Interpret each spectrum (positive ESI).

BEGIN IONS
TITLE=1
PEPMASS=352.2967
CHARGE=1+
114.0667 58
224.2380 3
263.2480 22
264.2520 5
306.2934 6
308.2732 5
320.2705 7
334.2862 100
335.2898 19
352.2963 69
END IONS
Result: C20H38N3O2+; most likely C20H37N3O2 as [M+H]+. No structure assigned. Estimated probability 0.82. RT 418 s.
Assigned peaks: 352.2963 precursor | 334.2862 C20H36N3O+ (H2O lost) | 320.2705 C19H34N3O+ (CH4O lost) | 263.2480 C17H31N2+ (C3H7NO2 lost) | 114.0667 C4H8N3O+

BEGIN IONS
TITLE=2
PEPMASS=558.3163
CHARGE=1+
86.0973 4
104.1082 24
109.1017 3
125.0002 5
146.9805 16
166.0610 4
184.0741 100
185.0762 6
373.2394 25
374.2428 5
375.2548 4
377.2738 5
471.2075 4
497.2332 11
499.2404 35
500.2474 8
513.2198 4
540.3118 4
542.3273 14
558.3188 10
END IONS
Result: Ion formula C26H50NNaO8P+; adduct and structure open. Class: Glycerophospholipids. Estimated probability 0.94. RT 352 s.
Assigned peaks: 558.3188 precursor | 375.2548 C23H35O4+ | 373.2394 C23H33O4+ | 104.1082 C5H14NO+ | 86.0973 C5H12N+

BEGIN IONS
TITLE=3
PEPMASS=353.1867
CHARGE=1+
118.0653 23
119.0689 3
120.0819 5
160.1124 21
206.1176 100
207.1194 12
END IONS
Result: C21H25N2O3+; most likely C21H24N2O3 as [M+H]+. No structure assigned. Class: Carboxylic acids and derivatives. Estimated probability 0.98. RT 350 s.
Assigned peaks: 206.1176 C12H16NO2+ | 160.1124 C11H14N+ | 120.0819 C8H10N+ | 118.0653 C8H8N+
Structure candidates for C21H24N2O3 [M+H]+, most likely first: NC(Cc1ccccc1)C(=O)N1CCC(C(=O)O)(c2ccccc2)CC1 (in silico), p=14% | CC1(C)NC(Cc2ccccc2)C(=O)N1C(Cc1ccccc1)C(=O)O, p=4% | other, p=82%

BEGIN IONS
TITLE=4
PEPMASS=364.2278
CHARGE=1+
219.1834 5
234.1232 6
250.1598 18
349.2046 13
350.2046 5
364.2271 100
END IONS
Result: Ion formula C24H30NO2+; adduct and structure open. Estimated probability 0.91. RT 355 s.
Assigned peaks: 364.2271 precursor | 349.2046 C23H27NO2+• | 250.1598 C18H20N+

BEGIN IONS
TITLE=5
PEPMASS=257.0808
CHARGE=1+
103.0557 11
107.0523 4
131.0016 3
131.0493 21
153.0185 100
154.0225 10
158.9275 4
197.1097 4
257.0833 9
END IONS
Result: Level 2: Pinocembrin | C15H12O4 | [M+H]+ | C1C(=O)c2c(O)cc(O)cc2OC1c1ccccc1. RT 352 s.
Assigned peaks: 257.0833 precursor | 153.0185 C7H5O4+ | 131.0493 C9H7O+

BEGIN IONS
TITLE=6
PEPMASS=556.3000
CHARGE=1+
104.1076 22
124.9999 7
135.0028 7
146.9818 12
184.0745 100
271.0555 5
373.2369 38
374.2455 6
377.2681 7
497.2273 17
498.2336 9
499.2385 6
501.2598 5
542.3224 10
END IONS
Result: Ion formula C26H48NNaO8P+; adduct and structure open. Class: Glycerophospholipids. Estimated probability 0.98. RT 362 s.
Assigned peaks: 501.2598 C23H43NaO8P+ (C3H5N lost) | 497.2273 C23H39NaO8P+ (C3H9N lost) | 146.9818 C2H5NaO4P+ | 104.1076 C5H14NO+

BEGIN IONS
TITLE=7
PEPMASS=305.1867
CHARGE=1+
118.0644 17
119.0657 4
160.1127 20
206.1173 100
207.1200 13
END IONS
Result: C17H25N2O3+; most likely C17H24N2O3 as [M+H]+. No structure assigned. Estimated probability 0.99. RT 324 s.
Assigned peaks: 206.1173 C12H16NO2+ (C5H9NO lost) | 160.1127 C11H14N+ | 118.0644 C8H8N+

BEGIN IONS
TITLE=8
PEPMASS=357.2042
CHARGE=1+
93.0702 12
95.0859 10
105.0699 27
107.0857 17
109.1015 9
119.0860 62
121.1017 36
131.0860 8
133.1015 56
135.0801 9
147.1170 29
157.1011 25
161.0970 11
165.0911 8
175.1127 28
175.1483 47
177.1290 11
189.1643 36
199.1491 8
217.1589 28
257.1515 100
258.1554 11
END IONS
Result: C20H30NaO4+; most likely C20H30O4 as [M+Na]+. No structure assigned. Estimated probability 0.90. RT 428 s.
Assigned peaks: 257.1515 C15H22NaO2+ | 217.1589 C15H21O+ | 199.1491 C15H19+ | 189.1643 C14H21+ | 175.1483 C13H19+ | 175.1127 C12H15O+ | 165.0911 C10H13O2+ | 161.0970 C11H13O+ | 157.1011 C12H13+ | 147.1170 C11H15+ | 135.0801 C9H11O+ | 133.1015 C10H13+ | 131.0860 C10H11+ | 121.1017 C9H13+ | 119.0860 C9H11+ | 109.1015 C8H13+ | 107.0857 C8H11+ | 105.0699 C8H9+ | 95.0859 C7H11+ | 93.0702 C7H9+
Structure candidates for C20H30O4 [M+Na]+, most likely first: Crispanone, CC=C(C)C(=O)OC1C=C(C)CCC2(O)C(C(C)C)CC(=O)C12C, p=18% | Lapidine, CC=C(C)C(=O)OC1CC(C)=CC(=O)C2(C)CCC(O)(C(C)C)C12, p=9% | other, p=73%

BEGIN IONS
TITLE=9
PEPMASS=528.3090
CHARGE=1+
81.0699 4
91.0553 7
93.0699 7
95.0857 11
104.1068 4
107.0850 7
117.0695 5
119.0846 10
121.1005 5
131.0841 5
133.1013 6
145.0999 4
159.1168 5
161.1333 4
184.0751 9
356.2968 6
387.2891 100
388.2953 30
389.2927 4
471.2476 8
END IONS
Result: Ion formula C27H47NO7P+; adduct and structure open. Class: Glycerophospholipids. Estimated probability 1.00. RT 415 s.
Assigned peaks: 387.2891 C25H39O3+ | 356.2968 C24H38NO+ | 184.0751 C12H10NO+ | 161.1333 C12H17+ | 159.1168 C12H15+ | 133.1013 C10H13+ | 121.1005 C9H13+ | 117.0695 C9H9+ | 107.0850 C8H11+ | 95.0857 C7H11+ | 93.0699 C7H9+ | 91.0553 C7H7+ | 81.0699 C6H9+

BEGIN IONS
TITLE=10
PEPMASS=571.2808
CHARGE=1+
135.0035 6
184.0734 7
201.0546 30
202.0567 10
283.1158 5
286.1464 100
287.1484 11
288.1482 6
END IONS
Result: Ion formula C34H39N2O6+; adduct and structure open. Class: Benzodioxoles. Estimated probability 1.00. RT 373 s.
Assigned peaks: 286.1464 C20H18N2+• | 201.0546 C12H9O3+ | 135.0035 C2H3N2O5+

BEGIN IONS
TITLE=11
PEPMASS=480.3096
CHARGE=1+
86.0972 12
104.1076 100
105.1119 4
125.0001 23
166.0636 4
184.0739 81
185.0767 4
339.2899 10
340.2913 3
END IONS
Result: Ion formula C23H47NO7P+; adduct and structure open. Class: Glycerophospholipids. Estimated probability 1.00. RT 432 s.
Assigned peaks: 339.2899 C21H39O3+ | 184.0739 C5H15NO4P+ | 166.0636 C5H13NO3P+ | 125.0001 C2H6O4P+ | 104.1076 C5H14NO+ | 86.0972 C5H12N+

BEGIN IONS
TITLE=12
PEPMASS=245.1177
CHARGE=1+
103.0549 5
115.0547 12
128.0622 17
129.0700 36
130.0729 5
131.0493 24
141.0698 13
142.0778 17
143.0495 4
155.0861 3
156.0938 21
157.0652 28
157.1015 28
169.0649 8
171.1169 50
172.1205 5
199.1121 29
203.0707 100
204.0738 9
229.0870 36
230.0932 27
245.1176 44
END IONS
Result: Ion formula C15H17O3+; adduct and structure open. Estimated probability 1.00. RT 382 s.
Assigned peaks: 245.1176 precursor | 229.0870 C14H13O3+ (CH4 lost) | 203.0707 C12H11O3+ (C3H6 lost) | 199.1121 C14H15O+ (CH2O2 lost) | 171.1169 C13H15+ (C2H2O3 lost) | 169.0649 C12H9O+ (C3H8O2 lost) | 157.1015 C12H13+ (C3H4O3 lost) | 157.0652 C11H9O+ (C4H8O2 lost) | 156.0938 C12H12+• | 143.0495 C10H7O+ | 142.0778 C11H10+• | 141.0698 C11H9+ | 131.0493 C9H7O+ | 129.0700 C10H9+ | 128.0622 C10H8+• | 115.0547 C9H7+ | 103.0549 C8H7+

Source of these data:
Source given for the study: food metagenome
MS platform: maXis
Preparation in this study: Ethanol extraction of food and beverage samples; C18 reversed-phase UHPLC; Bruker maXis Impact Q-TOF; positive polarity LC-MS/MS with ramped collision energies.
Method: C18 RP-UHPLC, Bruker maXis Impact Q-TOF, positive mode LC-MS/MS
Extract: ethanol
Material: food and beverage
Project: Global Foodomics dataset 3500
Accession: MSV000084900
